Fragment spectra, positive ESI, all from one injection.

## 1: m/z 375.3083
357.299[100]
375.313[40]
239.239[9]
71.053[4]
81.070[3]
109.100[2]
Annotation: Likely formula C21H42O5 ([M+H]+, ion C21H43O5+). Estimated probability 0.97. tR 147 s.
Chance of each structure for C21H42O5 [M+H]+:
  0.20 [3-hydroxy-2,2-bis(hydroxymethyl)propyl] hexadecanoate, CCCCCCCCCCCCCCCC(=O)OCC(CO)(CO)CO
  0.80 none of these
Fragment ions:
  375.313: C21H43O5+ (precursor)
  357.299: C21H41O4+

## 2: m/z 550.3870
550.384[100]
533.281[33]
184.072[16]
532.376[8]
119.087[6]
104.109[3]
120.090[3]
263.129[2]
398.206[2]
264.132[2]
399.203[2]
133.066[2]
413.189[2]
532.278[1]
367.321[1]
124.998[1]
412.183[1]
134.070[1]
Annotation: Lipid: LPC 20:1 (C28H56NO7P, [M+H]+). tR 148 s.
Fragment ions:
  550.384: C28H57NO7P+ (precursor)
  532.376: C28H55NO6P+
  263.129: C15H19O4+
  184.072: C9H12O4+•

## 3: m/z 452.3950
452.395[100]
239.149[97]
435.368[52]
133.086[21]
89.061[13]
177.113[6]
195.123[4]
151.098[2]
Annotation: Likely formula C24H50O6 ([M+NH4]+, ion C24H54NO6+). Likely class: Organooxygen compounds. Estimated probability 0.98. tR 153 s.
Chance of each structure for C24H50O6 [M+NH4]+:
  0.43 CCCCCCCCCCCCCCOCCOCCOCCOCCOCCO
  0.05 CCCCCCCCCCCCC(C)OCCOCCOCCOCCOCCO (in silico)
  0.52 none of these
Fragment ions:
  452.395: C24H54NO6+ (precursor)
  435.368: C24H51O6+
  239.149: C10H23O6+

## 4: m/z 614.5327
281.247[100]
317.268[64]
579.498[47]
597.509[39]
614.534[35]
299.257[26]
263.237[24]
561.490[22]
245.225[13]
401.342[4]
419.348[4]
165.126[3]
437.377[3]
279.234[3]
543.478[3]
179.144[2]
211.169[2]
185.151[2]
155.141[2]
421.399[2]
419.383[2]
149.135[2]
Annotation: Likely formula C36H68O6 ([M+NH4]+, ion C36H72NO6+). Estimated probability 0.90. tR 161 s.
Fragment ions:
  614.534: C36H72NO6+ (precursor)
  597.509: C36H69O6+
  579.498: C36H67O5+
  561.490: C36H65O4+
  317.268: C18H37O4+
  299.257: C18H35O3+
  281.247: C18H33O2+
  263.237: C18H31O+
  245.225: C18H29+

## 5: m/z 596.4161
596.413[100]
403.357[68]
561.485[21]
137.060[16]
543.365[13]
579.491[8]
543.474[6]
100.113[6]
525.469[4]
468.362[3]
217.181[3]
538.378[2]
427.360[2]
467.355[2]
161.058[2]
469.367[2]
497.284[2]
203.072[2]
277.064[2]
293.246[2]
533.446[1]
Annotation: Likely formula C33H54O8 ([M+NH4]+, ion C33H58NO8+). Estimated probability 0.96. tR 169 s.
Fragment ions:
  596.413: C33H58NO8+ (precursor)
  403.357: C27H47O2+
  137.060: C8H9O2+

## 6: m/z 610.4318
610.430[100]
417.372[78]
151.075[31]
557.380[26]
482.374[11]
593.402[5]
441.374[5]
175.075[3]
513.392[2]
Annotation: Likely formula C34H56O8 ([M+NH4]+, ion C34H60NO8+). Estimated probability 1.00. tR 176 s.
Chance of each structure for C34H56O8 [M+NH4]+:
  0.19 Cc1c(OC2OC(C(=O)O)C(O)C(O)C2O)cc2c(c1C)OC(C)(CCCC(C)CCCC(C)CCCC(C)C)CC2 (in silico)
  0.81 none of these
Fragment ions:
  610.430: C34H60NO8+ (precursor)
  482.374: C32H50O3+•
  441.374: C30H49O2+
  417.372: C28H49O2+
  151.075: C9H11O2+

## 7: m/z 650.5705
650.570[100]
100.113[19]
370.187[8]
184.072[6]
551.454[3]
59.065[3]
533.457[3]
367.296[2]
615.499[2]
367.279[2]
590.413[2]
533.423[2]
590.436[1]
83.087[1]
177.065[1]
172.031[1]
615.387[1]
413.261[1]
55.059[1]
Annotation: No annotation. tR 182 s.

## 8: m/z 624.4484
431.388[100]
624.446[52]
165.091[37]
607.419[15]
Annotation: Likely formula C35H58O8 ([M+NH4]+, ion C35H62NO8+). Estimated probability 1.00. tR 185 s.
Chance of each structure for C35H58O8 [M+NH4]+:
  0.23 Cc1c(C)c2c(c(C)c1OC1OC(C(=O)O)C(O)C(O)C1O)CCC(C)(CCCC(C)CCCC(C)CCCC(C)C)O2 (in silico)
  0.77 none of these
Fragment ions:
  624.446: C35H62NO8+ (precursor)
  607.419: C35H59O8+
  431.388: C29H51O2+
  165.091: C10H13O2+

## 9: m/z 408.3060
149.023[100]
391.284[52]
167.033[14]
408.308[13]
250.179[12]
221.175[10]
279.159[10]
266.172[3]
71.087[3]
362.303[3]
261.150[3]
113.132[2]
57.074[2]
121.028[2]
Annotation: No annotation. tR 194 s.

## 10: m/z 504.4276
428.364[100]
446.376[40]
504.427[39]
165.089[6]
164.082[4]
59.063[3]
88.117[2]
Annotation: Not annotated. tR 213 s.

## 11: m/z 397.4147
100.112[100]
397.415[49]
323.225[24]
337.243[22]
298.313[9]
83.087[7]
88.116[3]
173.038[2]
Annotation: Composition C25H53N2O+; not identified further. Estimated probability 0.94. tR 217 s.
Chance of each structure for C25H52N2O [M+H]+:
  0.14 CCCCCCCCCCCCCCCCCCC(=O)NCCCCCCN (in silico)
  0.86 none of these
Fragment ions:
  397.415: C25H53N2O+ (precursor)
  298.313: C19H40NO+
  100.112: C6H14N+

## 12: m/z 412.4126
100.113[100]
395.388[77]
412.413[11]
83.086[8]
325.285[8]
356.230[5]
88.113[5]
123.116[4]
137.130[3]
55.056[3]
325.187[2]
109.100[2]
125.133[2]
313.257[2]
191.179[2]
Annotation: Composition C26H54NO2+; not identified further. Estimated probability 0.98. tR 225 s.
Chance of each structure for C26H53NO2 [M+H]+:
  0.11 N-(1-hydroxyhexan-2-yl)icosanamide, CCCCCCCCCCCCCCCCCCCC(=O)NC(CO)CCCC
  0.04 2-aminoethyl tetracosanoate, CCCCCCCCCCCCCCCCCCCCCCCC(=O)OCCN
  0.04 CCCCCCCCCCCCCCCCCCCC(=O)NCCCCCCO (in silico)
  0.81 none of these
Fragment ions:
  412.413: C26H54NO2+ (precursor)
  395.388: C26H51O2+
  100.113: C6H14N+
  83.086: C6H11+

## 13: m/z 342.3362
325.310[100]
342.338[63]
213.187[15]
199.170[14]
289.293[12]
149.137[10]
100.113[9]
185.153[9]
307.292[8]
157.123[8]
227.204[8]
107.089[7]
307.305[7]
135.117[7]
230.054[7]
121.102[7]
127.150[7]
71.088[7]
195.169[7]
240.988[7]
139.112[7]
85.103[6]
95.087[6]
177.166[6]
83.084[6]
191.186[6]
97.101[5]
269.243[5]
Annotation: Composition C21H44NO2+; not identified further. Estimated probability 0.96. tR 240 s.
Fragment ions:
  342.338: C21H44NO2+ (precursor)
  325.310: C21H41O2+
  199.170: C12H23O2+
  157.123: C9H17O2+
  139.112: C9H15O+
  135.117: C10H15+
  121.102: C9H13+
  97.101: C7H13+

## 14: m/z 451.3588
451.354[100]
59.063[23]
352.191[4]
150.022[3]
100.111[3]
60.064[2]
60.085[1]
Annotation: Unassigned. tR 241 s.

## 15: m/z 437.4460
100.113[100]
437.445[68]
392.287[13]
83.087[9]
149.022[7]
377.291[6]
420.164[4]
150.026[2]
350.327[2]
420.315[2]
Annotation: Likely formula C28H56N2O ([M+H]+, ion C28H57N2O+). Estimated probability 0.95. tR 268 s.
Fragment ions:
  437.445: C28H57N2O+ (precursor)
  100.113: C6H14N+

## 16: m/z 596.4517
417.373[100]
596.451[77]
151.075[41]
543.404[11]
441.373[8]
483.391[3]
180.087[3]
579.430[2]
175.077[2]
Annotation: Likely formula C34H58O7 ([M+NH4]+, ion C34H62NO7+). Estimated probability 0.98. tR 278 s.
Chance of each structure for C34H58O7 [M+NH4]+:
  0.08 Cc1c(OC2OC(CO)C(O)C(O)C2O)cc2c(c1C)OC(C)(CCCC(C)CCCC(C)CCCC(C)C)CC2 (in silico)
  0.05 Cc1c(C)c2c(c(C3OC(CO)C(O)C(O)C3O)c1O)CCC(C)(CCCC(C)CCCC(C)CCCC(C)C)O2
  0.87 none of these
Fragment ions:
  596.451: C34H62NO7+ (precursor)
  543.404: C34H55O5+
  417.373: C28H49O2+
  151.075: C9H11O2+

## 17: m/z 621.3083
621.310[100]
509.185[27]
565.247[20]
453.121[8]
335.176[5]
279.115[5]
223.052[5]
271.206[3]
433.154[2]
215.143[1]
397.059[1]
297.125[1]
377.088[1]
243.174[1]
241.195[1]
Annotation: Likely formula C33H50O7P2 ([M+H]+, ion C33H51O7P2+). Likely class: Benzene and substituted derivatives. Estimated probability 0.94. tR 286 s.
Chance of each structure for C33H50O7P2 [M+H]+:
  0.30 CC(C)(C)c1ccc(OP2OCC3(CO2)COP(=O)(Oc2ccc(C(C)(C)C)cc2C(C)(C)C)OC3)c(C(C)(C)C)c1
  0.04 CC(C)(C)c1ccc(OP2(=O)OCC3(CO2)COP(=O)(c2ccc(C(C)(C)C)cc2C(C)(C)C)OC3)c(C(C)(C)C)c1 (in silico)
  0.66 none of these
Fragment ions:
  621.310: C33H51O7P2+ (precursor)
  565.247: C29H43O7P2+
  509.185: C25H35O7P2+
  453.121: C21H27O7P2+
  433.154: C19H31O7P2+
  397.059: C17H19O7P2+
  279.115: C15H20O3P+
  271.206: C19H27O+
  223.052: C11H12O3P+
  215.143: C15H19O+

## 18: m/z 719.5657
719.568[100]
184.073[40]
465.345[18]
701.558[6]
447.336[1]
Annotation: Likely formula C39H79N2O7P ([M+H]+, ion C39H80N2O7P+). Estimated probability 0.92. tR 288 s.
Fragment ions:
  719.568: C39H80N2O7P+ (precursor)
  701.558: C39H78N2O6P+
  465.345: C23H50N2O5P+
  184.073: C5H15NO4P+

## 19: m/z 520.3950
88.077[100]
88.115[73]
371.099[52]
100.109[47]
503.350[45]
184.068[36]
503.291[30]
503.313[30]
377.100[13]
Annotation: No confident match or formula. tR 302 s.

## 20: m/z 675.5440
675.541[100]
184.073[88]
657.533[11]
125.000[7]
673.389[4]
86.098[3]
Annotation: Lipid: SM 32:1;O2 (C37H75N2O6P, [M+H]+). tR 302 s.
Fragment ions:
  675.541: C37H76N2O6P+ (precursor)
  657.533: C37H74N2O5P+
  184.073: C5H15NO4P+
  125.000: C2H6O4P+

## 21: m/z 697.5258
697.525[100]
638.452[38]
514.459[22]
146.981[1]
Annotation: [M+Na]+ of SM 32:1;O2, C37H75N2O6P. Estimated probability 0.96. tR 302 s.
Fragment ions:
  697.525: C37H75N2NaO6P+ (precursor)
  638.452: C34H66NNaO6P+
  514.459: C32H61NNaO2+

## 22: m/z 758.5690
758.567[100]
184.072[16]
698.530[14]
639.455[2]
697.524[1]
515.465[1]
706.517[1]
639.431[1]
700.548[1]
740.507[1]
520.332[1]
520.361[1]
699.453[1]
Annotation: [M+H]+ of PC 34:2, C42H80NO8P (rule-based lipid annotation). tR 305 s.
Fragment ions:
  758.567: C42H81NO8P+ (precursor)
  706.517: C41H73NO6P+
  515.465: C31H63O5+
  184.072: C9H12O4+•

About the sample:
Source: Homo sapiens
Study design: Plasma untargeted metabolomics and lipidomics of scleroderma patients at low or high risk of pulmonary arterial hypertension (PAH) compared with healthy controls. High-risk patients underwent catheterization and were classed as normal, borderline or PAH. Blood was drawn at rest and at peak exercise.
Clinical group: scleroderma, high risk, normal pulmonary pressures
Material: plasma
Method: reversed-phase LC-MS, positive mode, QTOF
Treatment: rest
Title: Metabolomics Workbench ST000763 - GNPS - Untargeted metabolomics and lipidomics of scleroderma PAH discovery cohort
